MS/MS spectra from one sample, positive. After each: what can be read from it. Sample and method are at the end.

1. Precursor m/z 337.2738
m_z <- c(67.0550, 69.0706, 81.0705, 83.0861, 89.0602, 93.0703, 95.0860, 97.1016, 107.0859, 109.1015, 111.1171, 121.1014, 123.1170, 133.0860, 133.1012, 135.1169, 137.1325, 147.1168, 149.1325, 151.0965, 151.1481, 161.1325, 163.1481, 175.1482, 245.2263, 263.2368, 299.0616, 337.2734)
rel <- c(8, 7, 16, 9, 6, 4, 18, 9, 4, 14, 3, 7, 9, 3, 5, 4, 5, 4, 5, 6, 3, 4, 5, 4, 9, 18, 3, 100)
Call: The ion is C21H37O3+. Retention time: 3259 s.
Annotated peaks: 67.0550 C5H7+; 69.0706 C5H9+; 81.0705 C6H9+; 83.0861 C6H11+; 93.0703 C7H9+; 95.0860 C7H11+; 97.1016 C7H13+; 107.0859 C8H11+; 109.1015 C8H13+; 111.1171 C8H15+; 121.1014 C9H13+; 123.1170 C9H15+; 133.1012 C10H13+; 135.1169 C10H15+; 137.1325 C10H17+; 147.1168 C11H15+; 149.1325 C11H17+; 151.1481 C11H19+; 161.1325 C12H17+; 163.1481 C12H19+; 175.1482 C13H19+; 245.2263 C18H29+ loss of C3H8O3; 263.2368 C18H31O+ loss of C3H6O2; 337.2734 C21H37O3+ (precursor)

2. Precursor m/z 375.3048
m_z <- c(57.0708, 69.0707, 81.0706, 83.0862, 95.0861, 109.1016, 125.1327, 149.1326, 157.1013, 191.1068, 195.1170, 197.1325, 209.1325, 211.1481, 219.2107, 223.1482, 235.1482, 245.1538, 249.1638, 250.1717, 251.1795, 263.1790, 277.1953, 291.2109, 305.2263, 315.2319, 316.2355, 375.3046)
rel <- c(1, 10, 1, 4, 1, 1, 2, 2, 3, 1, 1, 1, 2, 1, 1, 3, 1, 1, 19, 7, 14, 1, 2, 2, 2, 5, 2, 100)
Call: The ion is C28H39+. Retention time: 3261 s.
Annotated peaks: 57.0708 C4H9+; 69.0707 C5H9+; 81.0706 C6H9+; 83.0862 C6H11+; 95.0861 C7H11+; 109.1016 C8H13+; 125.1327 C9H17+; 149.1326 C11H17+; 157.1013 C12H13+; 195.1170 C15H15+; 197.1325 C15H17+; 209.1325 C16H17+; 211.1481 C16H19+; 219.2107 C16H27+; 223.1482 C17H19+; 235.1482 C18H19+; 249.1638 C19H21+; 250.1717 C19H22+•; 251.1795 C19H23+; 277.1953 C21H25+ loss of C7H14; 291.2109 C22H27+ loss of C6H12; 305.2263 C23H29+ loss of C5H10; 375.3046 C28H39+ (precursor)

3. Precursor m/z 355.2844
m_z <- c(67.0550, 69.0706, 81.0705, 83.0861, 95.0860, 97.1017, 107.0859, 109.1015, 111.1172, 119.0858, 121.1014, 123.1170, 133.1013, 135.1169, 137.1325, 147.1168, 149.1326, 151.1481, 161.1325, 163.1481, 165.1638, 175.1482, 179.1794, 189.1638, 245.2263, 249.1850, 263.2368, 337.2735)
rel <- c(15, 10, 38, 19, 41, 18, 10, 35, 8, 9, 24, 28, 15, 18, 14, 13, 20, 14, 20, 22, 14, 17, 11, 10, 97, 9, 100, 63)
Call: Lipid MG 18:2 (C21H38O4, [M+H]+), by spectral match. Double-bond position and branching are not determined. Retention time: 3273 s.
Annotated peaks: 81.0705 C6H9+; 83.0861 C6H11+; 95.0860 C7H11+; 97.1017 C7H13+; 107.0859 C8H11+; 109.1015 C8H13+; 111.1172 C8H15+; 119.0858 C9H11+; 121.1014 C9H13+; 123.1170 C9H15+; 133.1013 C10H13+; 135.1169 C10H15+; 137.1325 C10H17+; 147.1168 C11H15+; 149.1326 C11H17+; 151.1481 C11H19+; 161.1325 C12H17+; 163.1481 C12H19+; 165.1638 C12H21+; 175.1482 C13H19+; 179.1794 C13H23+; 189.1638 C14H21+; 245.2263 C18H29+; 263.2368 C18H31O+ loss of C3H8O3; 337.2735 C21H37O3+ loss of H2O

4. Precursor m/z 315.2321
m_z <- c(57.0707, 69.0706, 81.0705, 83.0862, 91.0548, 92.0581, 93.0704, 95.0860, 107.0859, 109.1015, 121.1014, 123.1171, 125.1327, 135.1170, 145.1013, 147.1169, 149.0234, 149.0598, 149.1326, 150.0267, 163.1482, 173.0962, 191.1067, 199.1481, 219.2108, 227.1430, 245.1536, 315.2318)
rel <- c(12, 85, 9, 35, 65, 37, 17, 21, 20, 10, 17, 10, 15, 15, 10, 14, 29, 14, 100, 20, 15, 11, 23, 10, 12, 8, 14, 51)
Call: The ion is C21H31O2+. Retention time: 3257 s.
Annotated peaks: 57.0707 C4H9+; 69.0706 C5H9+; 81.0705 C6H9+; 83.0862 C6H11+; 91.0548 C7H7+; 93.0704 C7H9+; 95.0860 C7H11+; 107.0859 C8H11+; 109.1015 C8H13+; 121.1014 C9H13+; 123.1171 C9H15+; 125.1327 C9H17+; 135.1170 C10H15+; 145.1013 C11H13+; 147.1169 C11H15+; 149.0598 C9H9O2+; 149.1326 C11H17+; 163.1482 C12H19+; 173.0962 C12H13O+; 191.1067 C12H15O2+; 199.1481 C15H19+; 219.2108 C16H27+ loss of C5H4O2; 227.1430 C16H19O+ loss of C5H12O; 245.1536 C16H21O2+ loss of C5H10; 315.2318 C21H31O2+ (precursor)

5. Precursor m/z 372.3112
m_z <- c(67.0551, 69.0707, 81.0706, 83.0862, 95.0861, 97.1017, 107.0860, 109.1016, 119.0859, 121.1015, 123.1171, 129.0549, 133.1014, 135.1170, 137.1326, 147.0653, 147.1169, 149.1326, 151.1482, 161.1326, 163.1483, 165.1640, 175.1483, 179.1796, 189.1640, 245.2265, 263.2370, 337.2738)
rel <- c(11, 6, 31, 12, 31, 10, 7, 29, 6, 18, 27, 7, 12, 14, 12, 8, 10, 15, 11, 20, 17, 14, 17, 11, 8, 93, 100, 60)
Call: Level 3: C21H38O4 | [M+NH4]+ | MG 18:2 or isomer. Compound class: monoacylglycerol. Retention time: 3267 s.
Annotated peaks: 81.0706 C6H9+; 83.0862 C6H11+; 95.0861 C7H11+; 97.1017 C7H13+; 107.0860 C8H11+; 109.1016 C8H13+; 119.0859 C9H11+; 121.1015 C9H13+; 123.1171 C9H15+; 133.1014 C10H13+; 135.1170 C10H15+; 137.1326 C10H17+; 147.1169 C11H15+; 149.1326 C11H17+; 151.1482 C11H19+; 161.1326 C12H17+; 163.1483 C12H19+; 165.1640 C12H21+; 175.1483 C13H19+; 179.1796 C13H23+; 189.1640 C14H21+; 245.2265 C18H29+; 263.2370 C18H31O+; 337.2738 C21H37O3+ loss of H2O + NH3

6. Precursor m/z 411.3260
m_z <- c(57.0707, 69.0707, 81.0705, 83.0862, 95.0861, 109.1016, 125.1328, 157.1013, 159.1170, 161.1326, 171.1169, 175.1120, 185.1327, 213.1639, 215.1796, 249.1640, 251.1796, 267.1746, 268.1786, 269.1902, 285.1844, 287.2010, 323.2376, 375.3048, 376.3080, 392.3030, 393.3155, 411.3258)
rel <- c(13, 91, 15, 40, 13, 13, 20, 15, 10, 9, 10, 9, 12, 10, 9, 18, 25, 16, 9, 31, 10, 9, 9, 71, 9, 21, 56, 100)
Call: The ion is C28H43O2+. Likely class: Steroids and steroid derivatives. Retention time: 3264 s.
Annotated peaks: 57.0707 C4H9+; 69.0707 C5H9+; 81.0705 C6H9+; 83.0862 C6H11+; 95.0861 C7H11+; 109.1016 C8H13+; 125.1328 C9H17+; 157.1013 C12H13+; 159.1170 C12H15+; 161.1326 C12H17+; 171.1169 C13H15+; 175.1120 C12H15O+; 185.1327 C14H17+; 213.1639 C16H21+; 215.1796 C16H23+; 251.1796 C19H23+; 267.1746 C19H23O+; 269.1902 C19H25O+; 287.2010 C19H27O2+; 323.2376 C23H31O+ loss of C5H12O; 375.3048 C28H39+ loss of 2 H2O; 393.3155 C28H41O+ loss of H2O; 411.3258 C28H43O2+ (precursor)

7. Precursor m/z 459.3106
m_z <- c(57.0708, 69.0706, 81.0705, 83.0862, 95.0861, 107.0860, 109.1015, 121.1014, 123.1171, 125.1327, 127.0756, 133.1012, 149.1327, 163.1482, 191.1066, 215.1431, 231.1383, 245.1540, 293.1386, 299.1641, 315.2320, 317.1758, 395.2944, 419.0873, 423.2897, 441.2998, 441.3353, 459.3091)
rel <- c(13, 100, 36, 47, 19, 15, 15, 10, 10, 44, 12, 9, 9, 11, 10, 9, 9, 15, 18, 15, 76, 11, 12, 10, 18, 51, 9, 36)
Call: The ion is C28H43O5+. Retention time: 3274 s.
Annotated peaks: 57.0708 C4H9+; 69.0706 C5H9+; 81.0705 C6H9+; 83.0862 C6H11+; 95.0861 C7H11+; 107.0860 C8H11+; 109.1015 C8H13+; 121.1014 C9H13+; 123.1171 C9H15+; 125.1327 C9H17+; 127.0756 C7H11O2+; 133.1012 C10H13+; 149.1327 C11H17+; 163.1482 C12H19+; 191.1066 C12H15O2+; 215.1431 C15H19O+; 231.1383 C15H19O2+; 245.1540 C16H21O2+; 293.1386 C16H21O5+; 299.1641 C19H23O3+; 315.2320 C21H31O2+; 317.1758 C19H25O4+; 395.2944 C27H39O2+ loss of CH2O2 + H2O; 423.2897 C28H39O3+ loss of 2 H2O; 441.2998 C28H41O4+ loss of H2O; 459.3091 C28H43O5+ (precursor)

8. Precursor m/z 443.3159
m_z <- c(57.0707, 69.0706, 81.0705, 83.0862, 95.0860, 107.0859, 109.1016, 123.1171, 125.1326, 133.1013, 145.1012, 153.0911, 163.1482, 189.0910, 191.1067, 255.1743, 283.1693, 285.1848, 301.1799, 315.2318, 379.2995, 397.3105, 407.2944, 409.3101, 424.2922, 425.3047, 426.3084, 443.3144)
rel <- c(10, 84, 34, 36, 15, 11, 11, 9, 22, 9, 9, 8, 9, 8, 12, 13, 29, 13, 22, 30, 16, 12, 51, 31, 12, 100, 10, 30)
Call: The ion is C28H43O4+. Retention time: 3259 s.
Annotated peaks: 57.0707 C4H9+; 69.0706 C5H9+; 81.0705 C6H9+; 83.0862 C6H11+; 95.0860 C7H11+; 107.0859 C8H11+; 109.1016 C8H13+; 123.1171 C9H15+; 125.1326 C9H17+; 133.1013 C10H13+; 145.1012 C11H13+; 153.0911 C9H13O2+; 163.1482 C12H19+; 189.0910 C12H13O2+; 191.1067 C12H15O2+; 255.1743 C18H23O+; 283.1693 C19H23O2+; 285.1848 C19H25O2+; 301.1799 C19H25O3+; 315.2318 C21H31O2+; 379.2995 C27H39O+ loss of CH2O2 + H2O; 397.3105 C27H41O2+ loss of CH2O2; 407.2944 C28H39O2+ loss of 2 H2O; 425.3047 C28H41O3+ loss of H2O; 443.3144 C28H43O4+ (precursor)

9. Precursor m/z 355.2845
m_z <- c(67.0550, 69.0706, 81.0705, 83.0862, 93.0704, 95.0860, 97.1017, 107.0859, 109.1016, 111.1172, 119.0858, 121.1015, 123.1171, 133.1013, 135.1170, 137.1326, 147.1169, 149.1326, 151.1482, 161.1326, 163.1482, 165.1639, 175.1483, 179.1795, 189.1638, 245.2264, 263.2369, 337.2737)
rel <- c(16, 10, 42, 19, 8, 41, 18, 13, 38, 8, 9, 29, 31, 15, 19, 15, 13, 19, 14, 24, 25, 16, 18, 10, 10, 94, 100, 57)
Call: [M+H]+ of MG 18:2, C21H38O4; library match, given at the level the spectrum supports. Retention time: 3257 s.
Annotated peaks: 81.0705 C6H9+; 83.0862 C6H11+; 93.0704 C7H9+; 95.0860 C7H11+; 97.1017 C7H13+; 107.0859 C8H11+; 109.1016 C8H13+; 111.1172 C8H15+; 119.0858 C9H11+; 121.1015 C9H13+; 123.1171 C9H15+; 133.1013 C10H13+; 135.1170 C10H15+; 137.1326 C10H17+; 147.1169 C11H15+; 149.1326 C11H17+; 151.1482 C11H19+; 161.1326 C12H17+; 163.1482 C12H19+; 165.1639 C12H21+; 175.1483 C13H19+; 179.1795 C13H23+; 189.1638 C14H21+; 245.2264 C18H29+; 263.2369 C18H31O+ loss of C3H8O3; 337.2737 C21H37O3+ loss of H2O

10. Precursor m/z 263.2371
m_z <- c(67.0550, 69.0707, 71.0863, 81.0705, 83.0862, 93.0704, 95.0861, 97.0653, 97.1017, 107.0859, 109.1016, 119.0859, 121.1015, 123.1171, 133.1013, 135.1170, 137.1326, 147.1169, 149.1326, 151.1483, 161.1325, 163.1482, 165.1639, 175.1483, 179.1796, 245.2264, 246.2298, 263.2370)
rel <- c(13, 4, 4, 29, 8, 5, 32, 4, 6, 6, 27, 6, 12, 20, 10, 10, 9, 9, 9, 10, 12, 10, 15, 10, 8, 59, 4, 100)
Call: The ion is C18H31O+. Likely class: Fatty Acyls. Retention time: 3262 s.
Annotated peaks: 67.0550 C5H7+; 69.0707 C5H9+; 71.0863 C5H11+; 81.0705 C6H9+; 83.0862 C6H11+; 93.0704 C7H9+; 95.0861 C7H11+; 97.0653 C6H9O+; 97.1017 C7H13+; 107.0859 C8H11+; 109.1016 C8H13+; 119.0859 C9H11+; 121.1015 C9H13+; 123.1171 C9H15+; 133.1013 C10H13+; 135.1170 C10H15+; 137.1326 C10H17+; 147.1169 C11H15+; 149.1326 C11H17+; 151.1483 C11H19+; 161.1325 C12H17+; 163.1482 C12H19+; 165.1639 C12H21+ loss of C6H10O; 175.1483 C13H19+ loss of C5H12O; 179.1796 C13H23+ loss of C5H8O; 245.2264 C18H29+ loss of H2O; 263.2370 C18H31O+ (precursor)

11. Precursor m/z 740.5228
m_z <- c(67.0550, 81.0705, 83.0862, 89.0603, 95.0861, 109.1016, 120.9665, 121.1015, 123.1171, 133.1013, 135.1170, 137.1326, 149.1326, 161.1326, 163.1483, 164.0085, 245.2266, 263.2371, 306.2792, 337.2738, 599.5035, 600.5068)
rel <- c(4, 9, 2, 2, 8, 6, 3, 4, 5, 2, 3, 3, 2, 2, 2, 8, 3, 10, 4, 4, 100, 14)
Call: [M+H]+ of PE 36:4, C41H74NO8P (rule-based lipid annotation). Retention time: 3263 s.
Annotated peaks: 67.0550 C5H7+; 81.0705 C6H9+; 95.0861 C7H11+; 109.1016 C8H13+; 123.1171 C9H15+; 263.2371 C18H31O+; 306.2792 C20H36NO+; 337.2738 C21H37O3+; 599.5035 C39H67O4+

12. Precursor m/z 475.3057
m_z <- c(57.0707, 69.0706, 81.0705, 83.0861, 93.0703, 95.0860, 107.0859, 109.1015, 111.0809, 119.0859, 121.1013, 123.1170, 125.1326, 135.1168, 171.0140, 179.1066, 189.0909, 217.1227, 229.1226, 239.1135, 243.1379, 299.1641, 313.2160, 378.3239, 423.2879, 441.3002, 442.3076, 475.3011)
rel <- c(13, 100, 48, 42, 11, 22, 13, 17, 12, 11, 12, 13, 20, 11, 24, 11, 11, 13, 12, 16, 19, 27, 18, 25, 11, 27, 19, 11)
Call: The ion is C28H43O6+. Retention time: 3275 s.
Annotated peaks: 57.0707 C4H9+; 69.0706 C5H9+; 81.0705 C6H9+; 83.0861 C6H11+; 93.0703 C7H9+; 95.0860 C7H11+; 107.0859 C8H11+; 109.1015 C8H13+; 111.0809 C7H11O+; 119.0859 C9H11+; 121.1013 C9H13+; 123.1170 C9H15+; 125.1326 C9H17+; 135.1168 C10H15+; 179.1066 C11H15O2+; 189.0909 C12H13O2+; 217.1227 C14H17O2+; 229.1226 C15H17O2+; 243.1379 C16H19O2+; 299.1641 C19H23O3+; 313.2160 C21H29O2+

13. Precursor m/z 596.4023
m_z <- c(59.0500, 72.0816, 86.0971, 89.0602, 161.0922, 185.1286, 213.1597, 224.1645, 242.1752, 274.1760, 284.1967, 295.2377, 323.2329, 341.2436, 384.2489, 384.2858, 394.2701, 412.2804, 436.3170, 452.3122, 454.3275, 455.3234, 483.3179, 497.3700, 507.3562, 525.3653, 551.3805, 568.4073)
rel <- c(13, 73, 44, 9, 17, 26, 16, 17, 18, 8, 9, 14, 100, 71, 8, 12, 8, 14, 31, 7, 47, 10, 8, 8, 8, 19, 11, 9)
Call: Ion C30H54N5O7+, likely [M+H]+ of C30H53N5O7; structure open. Likely class: Peptidomimetics. Retention time: 3248 s.
Annotated peaks: 59.0500 C3H7O+; 72.0816 C4H10N+; 86.0971 C5H12N+; 161.0922 C6H13N2O3+; 185.1286 C9H17N2O2+; 213.1597 C11H21N2O2+; 224.1645 C13H22NO2+; 242.1752 C13H24NO3+; 274.1760 C12H24N3O4+; 284.1967 C14H26N3O3+; 323.2329 C18H31N2O3+; 341.2436 C18H33N2O4+; 384.2489 C19H34N3O5+; 384.2858 C20H38N3O4+; 394.2701 C21H36N3O4+; 412.2804 C21H38N3O5+; 436.3170 C24H42N3O4+; 452.3122 C24H42N3O5+; 454.3275 C24H44N3O5+; 455.3234 C23H43N4O5+; 483.3179 C24H43N4O6+; 497.3700 C26H49N4O5+ loss of C4H5NO2; 507.3562 C27H47N4O5+ loss of C3H7NO2; 525.3653 C27H49N4O6+ loss of C3H5NO; 551.3805 C29H51N4O6+ loss of CH3NO; 568.4073 C29H54N5O6+ loss of CO

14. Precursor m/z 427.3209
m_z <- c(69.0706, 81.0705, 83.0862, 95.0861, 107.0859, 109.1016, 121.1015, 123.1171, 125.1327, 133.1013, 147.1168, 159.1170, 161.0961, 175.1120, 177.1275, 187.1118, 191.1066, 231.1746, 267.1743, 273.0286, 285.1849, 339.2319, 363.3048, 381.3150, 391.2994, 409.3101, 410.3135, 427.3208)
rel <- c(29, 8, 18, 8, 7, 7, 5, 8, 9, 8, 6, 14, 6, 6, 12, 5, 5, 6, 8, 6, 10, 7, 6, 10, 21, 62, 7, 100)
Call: The ion is C28H43O3+. Likely class: Steroids and steroid derivatives. Retention time: 3260 s.
Annotated peaks: 69.0706 C5H9+; 81.0705 C6H9+; 83.0862 C6H11+; 95.0861 C7H11+; 107.0859 C8H11+; 109.1016 C8H13+; 121.1015 C9H13+; 123.1171 C9H15+; 125.1327 C9H17+; 133.1013 C10H13+; 147.1168 C11H15+; 159.1170 C12H15+; 161.0961 C11H13O+; 175.1120 C12H15O+; 177.1275 C12H17O+; 187.1118 C13H15O+; 191.1066 C12H15O2+; 231.1746 C16H23O+; 267.1743 C19H23O+; 285.1849 C19H25O2+; 339.2319 C23H31O2+ loss of C5H12O; 363.3048 C27H39+ loss of CH2O2 + H2O; 381.3150 C27H41O+ loss of CH2O2; 391.2994 C28H39O+ loss of 2 H2O; 409.3101 C28H41O2+ loss of H2O; 427.3208 C28H43O3+ (precursor)

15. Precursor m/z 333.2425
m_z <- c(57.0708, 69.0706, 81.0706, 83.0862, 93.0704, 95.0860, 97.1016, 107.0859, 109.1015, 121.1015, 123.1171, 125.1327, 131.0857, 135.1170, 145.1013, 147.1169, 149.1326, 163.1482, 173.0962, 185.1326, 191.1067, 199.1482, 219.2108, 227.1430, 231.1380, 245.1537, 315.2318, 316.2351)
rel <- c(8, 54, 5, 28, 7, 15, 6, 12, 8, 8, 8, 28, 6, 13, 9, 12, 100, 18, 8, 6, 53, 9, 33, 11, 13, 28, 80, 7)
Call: The ion is C21H33O3+. Retention time: 3271 s.
Annotated peaks: 57.0708 C4H9+; 69.0706 C5H9+; 81.0706 C6H9+; 83.0862 C6H11+; 93.0704 C7H9+; 95.0860 C7H11+; 97.1016 C7H13+; 107.0859 C8H11+; 109.1015 C8H13+; 121.1015 C9H13+; 123.1171 C9H15+; 125.1327 C9H17+; 131.0857 C10H11+; 135.1170 C10H15+; 145.1013 C11H13+; 147.1169 C11H15+; 149.1326 C11H17+; 163.1482 C12H19+; 173.0962 C12H13O+; 185.1326 C14H17+; 191.1067 C12H15O2+; 199.1482 C15H19+; 219.2108 C16H27+; 231.1380 C15H19O2+; 245.1537 C16H21O2+ loss of C5H12O; 315.2318 C21H31O2+ loss of H2O

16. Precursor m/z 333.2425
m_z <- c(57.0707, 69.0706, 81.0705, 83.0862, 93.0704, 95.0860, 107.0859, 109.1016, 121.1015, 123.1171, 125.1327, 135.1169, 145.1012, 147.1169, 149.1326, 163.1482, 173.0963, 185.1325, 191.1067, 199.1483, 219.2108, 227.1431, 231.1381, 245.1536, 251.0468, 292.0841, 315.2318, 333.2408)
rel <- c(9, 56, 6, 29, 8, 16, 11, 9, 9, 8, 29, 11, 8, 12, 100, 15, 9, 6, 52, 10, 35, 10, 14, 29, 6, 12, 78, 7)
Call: The ion is C21H33O3+. Retention time: 3254 s.
Annotated peaks: 57.0707 C4H9+; 69.0706 C5H9+; 81.0705 C6H9+; 83.0862 C6H11+; 93.0704 C7H9+; 95.0860 C7H11+; 107.0859 C8H11+; 109.1016 C8H13+; 121.1015 C9H13+; 123.1171 C9H15+; 125.1327 C9H17+; 135.1169 C10H15+; 145.1012 C11H13+; 147.1169 C11H15+; 149.1326 C11H17+; 163.1482 C12H19+; 173.0963 C12H13O+; 185.1325 C14H17+; 191.1067 C12H15O2+; 199.1483 C15H19+; 219.2108 C16H27+; 231.1381 C15H19O2+; 245.1536 C16H21O2+ loss of C5H12O; 315.2318 C21H31O2+ loss of H2O; 333.2408 C21H33O3+ (precursor)

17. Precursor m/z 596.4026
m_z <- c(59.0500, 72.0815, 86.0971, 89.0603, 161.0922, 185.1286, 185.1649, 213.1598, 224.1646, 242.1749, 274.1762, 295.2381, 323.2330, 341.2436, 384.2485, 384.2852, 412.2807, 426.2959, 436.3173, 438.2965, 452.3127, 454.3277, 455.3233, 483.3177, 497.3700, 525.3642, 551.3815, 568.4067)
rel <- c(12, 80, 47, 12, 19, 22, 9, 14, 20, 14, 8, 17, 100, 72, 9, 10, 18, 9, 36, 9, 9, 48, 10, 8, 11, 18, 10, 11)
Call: Ion C30H54N5O7+, likely [M+H]+ of C30H53N5O7; structure open. Likely class: Peptidomimetics. Retention time: 3265 s.
Annotated peaks: 59.0500 C3H7O+; 72.0815 C4H10N+; 86.0971 C5H12N+; 161.0922 C6H13N2O3+; 185.1286 C9H17N2O2+; 185.1649 C10H21N2O+; 213.1598 C11H21N2O2+; 224.1646 C13H22NO2+; 242.1749 C13H24NO3+; 274.1762 C12H24N3O4+; 295.2381 C17H31N2O2+; 323.2330 C18H31N2O3+; 341.2436 C18H33N2O4+; 384.2852 C20H38N3O4+; 412.2807 C21H38N3O5+; 426.2959 C22H40N3O5+; 436.3173 C24H42N3O4+; 438.2965 C23H40N3O5+; 452.3127 C24H42N3O5+; 454.3277 C24H44N3O5+; 455.3233 C23H43N4O5+; 483.3177 C24H43N4O6+; 497.3700 C26H49N4O5+ loss of C4H5NO2; 525.3642 C27H49N4O6+ loss of C3H5NO; 551.3815 C29H51N4O6+ loss of CH3NO; 568.4067 C29H54N5O6+ loss of CO

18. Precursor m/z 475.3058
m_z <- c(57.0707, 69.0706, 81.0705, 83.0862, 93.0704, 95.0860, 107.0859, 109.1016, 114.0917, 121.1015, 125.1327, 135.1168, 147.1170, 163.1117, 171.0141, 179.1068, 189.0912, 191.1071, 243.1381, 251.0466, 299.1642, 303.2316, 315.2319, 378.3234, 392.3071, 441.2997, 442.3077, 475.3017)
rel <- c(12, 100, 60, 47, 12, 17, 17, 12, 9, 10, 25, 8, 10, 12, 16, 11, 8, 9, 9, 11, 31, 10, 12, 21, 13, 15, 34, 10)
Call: The ion is C28H43O6+. Retention time: 3258 s.
Annotated peaks: 57.0707 C4H9+; 69.0706 C5H9+; 81.0705 C6H9+; 83.0862 C6H11+; 93.0704 C7H9+; 95.0860 C7H11+; 107.0859 C8H11+; 109.1016 C8H13+; 121.1015 C9H13+; 125.1327 C9H17+; 135.1168 C10H15+; 147.1170 C11H15+; 163.1117 C11H15O+; 179.1068 C11H15O2+; 189.0912 C12H13O2+; 191.1071 C12H15O2+; 243.1381 C16H19O2+; 299.1642 C19H23O3+; 303.2316 C20H31O2+; 315.2319 C21H31O2+; 475.3017 C28H43O6+ (precursor)

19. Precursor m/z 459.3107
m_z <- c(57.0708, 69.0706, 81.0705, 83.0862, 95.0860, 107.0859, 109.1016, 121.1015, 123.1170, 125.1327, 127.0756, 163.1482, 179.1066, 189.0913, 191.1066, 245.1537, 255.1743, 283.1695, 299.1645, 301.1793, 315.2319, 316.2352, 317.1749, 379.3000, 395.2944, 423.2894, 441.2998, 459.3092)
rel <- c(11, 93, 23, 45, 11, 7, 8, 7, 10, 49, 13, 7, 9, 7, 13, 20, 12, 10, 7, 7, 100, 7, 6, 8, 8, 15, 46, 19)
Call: The ion is C28H43O5+. Retention time: 3258 s.
Annotated peaks: 57.0708 C4H9+; 69.0706 C5H9+; 81.0705 C6H9+; 83.0862 C6H11+; 95.0860 C7H11+; 107.0859 C8H11+; 109.1016 C8H13+; 121.1015 C9H13+; 123.1170 C9H15+; 125.1327 C9H17+; 127.0756 C7H11O2+; 163.1482 C12H19+; 179.1066 C11H15O2+; 189.0913 C12H13O2+; 191.1066 C12H15O2+; 245.1537 C16H21O2+; 255.1743 C18H23O+; 283.1695 C19H23O2+; 299.1645 C19H23O3+; 315.2319 C21H31O2+; 317.1749 C19H25O4+; 379.3000 C27H39O+ loss of CH4O4; 395.2944 C27H39O2+ loss of CH2O2 + H2O; 423.2894 C28H39O3+ loss of 2 H2O; 441.2998 C28H41O4+ loss of H2O; 459.3092 C28H43O5+ (precursor)

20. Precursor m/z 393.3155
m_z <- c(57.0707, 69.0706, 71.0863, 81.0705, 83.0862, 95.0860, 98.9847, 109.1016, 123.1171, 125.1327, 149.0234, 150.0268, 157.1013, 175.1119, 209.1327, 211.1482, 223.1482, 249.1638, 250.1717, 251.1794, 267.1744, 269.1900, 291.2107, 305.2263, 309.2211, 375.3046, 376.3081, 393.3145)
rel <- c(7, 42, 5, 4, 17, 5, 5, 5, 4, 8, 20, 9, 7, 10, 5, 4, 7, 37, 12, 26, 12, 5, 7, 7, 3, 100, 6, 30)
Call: The ion is C28H41O+. Retention time: 3267 s.
Annotated peaks: 57.0707 C4H9+; 69.0706 C5H9+; 71.0863 C5H11+; 81.0705 C6H9+; 83.0862 C6H11+; 95.0860 C7H11+; 109.1016 C8H13+; 123.1171 C9H15+; 125.1327 C9H17+; 157.1013 C12H13+; 175.1119 C12H15O+; 209.1327 C16H17+; 223.1482 C17H19+; 249.1638 C19H21+; 250.1717 C19H22+•; 251.1794 C19H23+; 267.1744 C19H23O+; 269.1900 C19H25O+; 291.2107 C22H27+; 305.2263 C23H29+ loss of C5H12O; 375.3046 C28H39+ loss of H2O; 393.3145 C28H41O+ (precursor)

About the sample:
Organism or sample type: Aspergillus nidulans
Mass spectrometer: Q Exactive
Preparation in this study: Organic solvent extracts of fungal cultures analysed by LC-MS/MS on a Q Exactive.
Strain: FGSC A4
Genotype: wild type
Extract: organic solvent extract
Data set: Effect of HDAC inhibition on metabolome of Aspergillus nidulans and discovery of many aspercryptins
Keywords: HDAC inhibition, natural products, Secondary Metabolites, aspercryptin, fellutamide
